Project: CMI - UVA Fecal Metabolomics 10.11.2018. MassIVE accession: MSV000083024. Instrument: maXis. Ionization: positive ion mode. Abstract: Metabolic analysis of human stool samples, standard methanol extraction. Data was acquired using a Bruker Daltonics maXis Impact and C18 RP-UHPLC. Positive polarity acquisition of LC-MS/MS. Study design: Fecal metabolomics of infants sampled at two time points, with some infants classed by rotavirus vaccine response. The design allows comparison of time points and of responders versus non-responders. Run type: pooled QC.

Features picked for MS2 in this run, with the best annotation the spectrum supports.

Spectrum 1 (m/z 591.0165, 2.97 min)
108.043=5 "C4H7NNaO+"
130.018=2
156.012=21
250.003=2
285.022=13
287.021=5
307.003=100
308.007=11
309.002=25
310.002=2
324.956=2
325.016=6
340.982=3
358.994=6
377.004=8
379.001=4
Best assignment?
The ion is C20H18Cl2N8NaO4S2+. Likely class: Benzene and substituted derivatives.

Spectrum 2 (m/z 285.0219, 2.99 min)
92.049=11 "C6H6N+ (*c1ccc(N)cc1)"
108.044=21 "C6H6NO+"
130.017=3
156.012=100 "C6H6NO2S+ (*S(=O)(=O)c1ccc(N)cc1)"
157.014=7
158.008=3
285.022=18 "C10H10ClN4O2S+ (precursor)"
Annotation?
C10H9ClN4O2S, seen as [M+H]+; assigned to Sulfachloropyridazine, Nc1ccc(S(=O)(=O)Nc2ccc(Cl)nn2)cc1. Likely class: Benzene and substituted derivatives.
Possible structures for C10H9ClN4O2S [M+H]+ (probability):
Sulfachloropyridazine, Nc1ccc(S(=O)(=O)Nc2ccc(Cl)nn2)cc1, p=91%
Sulfaclozine, Nc1ccc(S(=O)(=O)Nc2cncc(Cl)n2)cc1, p=4%
not listed, p=5%

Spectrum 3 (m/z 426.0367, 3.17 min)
92.048=9
100.025=2
108.044=41 "C6H6NO+"
110.060=3
116.029=9 "C3H6N3S+"
119.078=2
140.018=2
141.022=2
156.012=100 "C6H6NO2S+"
156.082=3
157.015=4
158.008=4
167.071=5 "C9H11O3+"
183.093=4
206.922=3
206.976=3
237.075=3
245.002=3
247.057=9
250.813=3
263.048=3
267.980=3
274.900=3
279.028=3
311.019=52
312.020=14
313.014=4 "C12H13N2O2S3+"
314.020=3
329.029=64 "C15H11N3O2S2+•"
330.020=8
331.024=9
347.016=3
390.939=2
397.027=3
424.266=3
426.040=28 "C15H16N5O4S3+ (precursor)"
Annotation?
Ion C15H16N5O4S3+, likely [M+H]+ of C15H15N5O4S3; structure open. Likely class: Benzene and substituted derivatives.
Possible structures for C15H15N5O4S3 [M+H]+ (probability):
Cc1nnc(NS(=O)(=O)c2ccc(NS(=O)(=O)c3ccc(N)cc3)cc2)s1 (in silico), p=22%
not listed, p=78%

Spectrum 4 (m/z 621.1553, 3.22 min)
92.048=3
108.044=4 "C6H6NO+"
154.063=4
155.069=3
156.012=19 "C6H6NO2S+"
156.077=27 "C6H10N3O2+"
157.016=2
157.078=2
173.057=2
218.025=6
245.104=6
311.082=100
312.086=17
313.080=6
What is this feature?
The ion is C24H29N8O8S2+. Likely class: Benzene and substituted derivatives.

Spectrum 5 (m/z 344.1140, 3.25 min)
142.063=2
143.073=4
154.064=3
168.076=2
171.070=6
172.075=7 "C11H10NO+"
200.068=2
214.084=8
256.063=4
274.071=2
298.071=64 "C16H12NO5+ (C2H6O lost)"
299.079=14 "C16H13NO5+•"
300.075=2
316.083=100 "C16H14NO6+ (C2H4 lost)"
317.088=17
344.111=7 "C18H18NO6+ (precursor)"
Annotation?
Ion C18H18NO6+, likely [M+H]+ of C18H17NO6; structure open.

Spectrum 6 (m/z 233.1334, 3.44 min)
91.054=25 "C7H7+"
92.057=3
103.053=1
105.070=17 "C8H9+"
115.054=5 "C9H7+"
117.069=10 "C9H9+"
127.053=1 "C10H7+"
128.063=2
129.071=3 "C10H9+"
131.090=1
141.070=3 "C11H9+ (C7H8 lost)"
142.075=2
153.070=2 "C12H9+ (C6H8 lost)"
155.088=10
165.070=4 "C13H9+ (C5H8 lost)"
178.078=10 "C14H10+•"
179.086=4 "C14H11+ (C4H6 lost)"
189.069=6 "C15H9+ (C3H8 lost)"
190.078=5 "C15H10+•"
191.087=19 "C15H11+ (C3H6 lost)"
192.093=6
193.104=1
202.078=18
203.086=21 "C16H11+ (C2H6 lost)"
204.092=11 "C16H12+•"
205.100=12 "C16H13+ (C2H4 lost)"
206.104=2
213.068=1
215.087=4
216.088=2
217.102=8 "C17H13+ (CH4 lost)"
218.110=23 "C17H14+•"
219.116=3 "C17H15+ (CH2 lost)"
220.120=1
231.112=1
233.133=100 "C18H17+ (precursor)"
What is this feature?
The ion is C18H17+. Likely class: Dibenzocycloheptenes.

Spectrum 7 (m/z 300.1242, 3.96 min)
156.081=3
184.113=36 "C13H14N+"
185.116=3
212.108=16 "C14H14NO+ (C3H4O3 lost)"
213.112=3
268.098=100 "C16H14NO3+ (CH4O lost)"
269.102=17
286.110=8 "C16H16NO4+ (CH2 lost)"
287.114=3
Best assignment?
Ion C17H18NO4+, likely [M+H]+ of C17H17NO4; structure open. Likely class: Coumarins and derivatives.
Possible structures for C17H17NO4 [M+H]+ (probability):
COC(=O)c1cc2cc3c4c(c2oc1=O)CCCN4CCC3 (in silico), p=20%
not listed, p=80%

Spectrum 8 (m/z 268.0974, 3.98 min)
81.069=1
128.060=1
129.068=1
153.058=1
155.053=1
156.081=8 "C11H10N+"
157.087=1
168.082=2 "C12H10N+"
169.085=2
183.106=1
184.112=38 "C13H14N+ (C3O3 lost)"
185.117=3
212.108=17 "C14H14NO+ (C2O2 lost)"
213.111=3
240.106=1
268.098=100 "C16H14NO3+ (precursor)"
Which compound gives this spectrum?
The ion is C16H14NO3+. Likely class: Coumarins and derivatives.
Possible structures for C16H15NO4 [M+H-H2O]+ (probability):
Coumarin 343, O=C(O)c1cc2cc3c4c(c2oc1=O)CCCN4CCC3, p=30%
not listed, p=70%

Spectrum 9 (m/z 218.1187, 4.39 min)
103.006=1
130.067=1
134.059=1
144.079=2
146.060=1 "C9H8NO+ (C4H8O lost)"
147.067=2 "C9H9NO+•"
154.068=1
157.089=1
160.076=1 "C10H10NO+ (C3H6O lost)"
162.092=11 "C10H12NO+ (C3H4O lost)"
163.093=1
167.076=1
170.100=1
171.106=1
172.112=1 "C12H14N+ (CH2O2 lost)"
176.106=1 "C11H14NO+ (C2H2O lost)"
184.115=2
188.072=2 "C11H10NO2+ (C2H6 lost)"
188.108=5 "C12H14NO+ (CH2O lost)"
189.116=2 "C12H15NO+•"
190.086=6 "C11H12NO2+ (C2H4 lost)"
190.124=3 "C12H16NO+ (CO lost)"
191.088=1
191.126=1
200.108=1 "C13H14NO+ (H2O lost)"
204.066=4
215.072=2
218.118=100 "C13H16NO2+ (precursor)"
Annotation?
Ion C13H16NO2+, likely [M+H]+ of C13H15NO2; structure open.
Possible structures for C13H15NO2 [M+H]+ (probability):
O=Cc1cc2c3c(c1O)CCCN3CCC2, p=49%
O=CC1CCN2CCCc3c(O)ccc1c32, p=5%
O=CC1(O)CCN2CCCc3cccc1c32, p=3%
not listed, p=43%

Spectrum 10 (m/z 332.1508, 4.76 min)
80.943=3
81.070=3
104.118=4
105.034=21 "C7H5O+ benzoyl"
106.041=3
107.087=2
126.004=3
129.856=3
147.002=4
149.061=100 "C9H9O2+ (*CCOC(=O)c1ccccc1)"
150.038=2
150.066=14
157.015=3
179.121=3
196.011=2
207.029=2
216.029=3
266.913=2
296.226=2
What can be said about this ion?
C18H18O5, seen as [M+NH4]+; assigned to Diethylene glycol dibenzoate, O=C(OCCOCCOC(=O)c1ccccc1)c1ccccc1. Likely class: Benzene and substituted derivatives.
Possible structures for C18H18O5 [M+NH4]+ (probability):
Diethylene glycol dibenzoate, O=C(OCCOCCOC(=O)c1ccccc1)c1ccccc1, p=94%
not listed, p=6%

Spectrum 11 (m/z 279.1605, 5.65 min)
76.929=4
84.980=6
85.031=6
85.065=7 "C5H9O+"
91.054=4
115.076=5 "C6H11O2+"
116.033=7
121.028=20 "C7H5O2+"
122.030=3
124.035=6
134.964=5
149.000=4
149.024=100 "C8H5O3+"
150.026=15
165.007=4
167.034=5 "C8H7O4+"
168.042=8
176.891=5
179.177=3
180.957=5
190.076=3
191.182=5
203.087=9
204.066=6
221.184=7
239.236=6
259.885=8
269.040=4
Identity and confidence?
Ion C16H23O4+, likely [M+H]+ of C16H22O4; structure open. Likely class: Benzene and substituted derivatives.
Possible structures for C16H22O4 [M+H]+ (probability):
Octyl hydrogen phthalate, CCCCCCCCOC(=O)c1ccccc1C(=O)O, p=9%
Diisobutyl phthalate, CC(C)COC(=O)c1ccccc1C(=O)OCC(C)C, p=6%
not listed, p=85%

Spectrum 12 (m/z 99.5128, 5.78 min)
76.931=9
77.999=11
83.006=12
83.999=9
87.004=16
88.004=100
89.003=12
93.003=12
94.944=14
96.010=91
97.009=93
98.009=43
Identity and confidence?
No annotation.

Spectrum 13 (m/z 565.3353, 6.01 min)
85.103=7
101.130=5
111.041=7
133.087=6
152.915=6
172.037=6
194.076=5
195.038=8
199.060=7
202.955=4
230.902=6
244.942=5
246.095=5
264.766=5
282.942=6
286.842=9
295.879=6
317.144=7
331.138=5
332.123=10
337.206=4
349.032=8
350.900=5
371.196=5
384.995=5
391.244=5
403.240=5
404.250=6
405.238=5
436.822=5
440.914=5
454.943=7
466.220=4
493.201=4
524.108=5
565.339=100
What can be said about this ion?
Unknown.

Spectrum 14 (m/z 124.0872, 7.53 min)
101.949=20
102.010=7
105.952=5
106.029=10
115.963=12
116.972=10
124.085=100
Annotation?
No annotation.

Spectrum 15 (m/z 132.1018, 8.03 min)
79.997=6
83.996=6
85.941=2
86.097=100 "C5H12N+ (CH2O2 lost)"
87.101=6
88.004=9
89.003=5
97.010=17
97.063=3
98.008=7
106.016=4
108.961=2
109.020=3
110.017=8
115.963=2
116.970=3
118.968=3
132.102=22 "C6H14NO2+ (precursor)"
Identity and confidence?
Ion C6H14NO2+, likely [M+H]+ of C6H13NO2; structure open. Likely class: Carboxylic acids and derivatives.
Possible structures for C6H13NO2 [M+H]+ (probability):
Leucine, CC(C)CC(N)C(=O)O, p=13%
Isoleucine, CCC(C)C(N)C(=O)O, p=6%
Norleucine, CCCCC(N)C(=O)O, p=4%
not listed, p=77%

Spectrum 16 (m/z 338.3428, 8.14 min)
81.070=11 "C6H9+"
83.086=22 "C6H11+"
85.101=5 "C6H13+"
86.059=4
93.069=4 "C7H9+"
95.086=21 "C7H11+"
97.065=9 "C6H9O+"
97.102=19 "C7H13+"
100.075=10 "C5H10NO+"
107.084=6
109.102=13 "C8H13+"
111.081=7 "C7H11O+"
111.118=7 "C8H15+"
114.092=17 "C6H12NO+"
121.102=12 "C9H13+"
123.118=9 "C9H15+"
125.098=6 "C8H13O+"
125.133=8 "C9H17+"
128.108=10 "C7H14NO+"
135.118=11 "C10H15+"
142.122=5 "C8H16NO+"
149.133=12 "C11H17+"
156.139=6 "C9H18NO+"
163.151=6
177.163=4
184.172=12
198.187=5
212.202=6 "C13H26NO+"
226.219=6
240.233=6 "C15H30NO+ (C7H14 lost)"
268.273=4
303.306=23 "C22H39+ (H2O + NH3 lost)"
304.313=8
321.316=30 "C22H41O+ (NH3 lost)"
322.320=8
338.344=100 "C22H44NO+ (precursor)"
Best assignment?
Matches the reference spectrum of FA 22:1 amide: C22H43NO, ion [M+H]+. Double-bond position and branching are not determined. (fatty acid amide)

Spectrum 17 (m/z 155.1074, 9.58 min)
82.063=4
85.030=7
91.054=6 "C7H7+ (C2H8O2 lost)"
93.071=12 "C7H9+ (C2H6O2 lost)"
95.086=35 "C7H11+ (C2H4O2 lost)"
97.063=27
99.045=9 "C5H7O2+ (C4H8 lost)"
99.079=13 "C6H11O+ (C3H4O lost)"
102.949=7
109.102=36 "C8H13+ (CH2O2 lost)"
110.003=8
110.103=9
113.106=8
114.985=7
115.964=8
116.973=6
127.112=6 "C8H15O+ (CO lost)"
131.994=15
132.960=5
133.973=11
135.922=12
137.096=45 "C9H13O+ (H2O lost)"
137.926=15
142.817=10
143.000=6
155.107=100 "C9H15O2+ (precursor)"
Identity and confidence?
The ion is C9H15O2+.
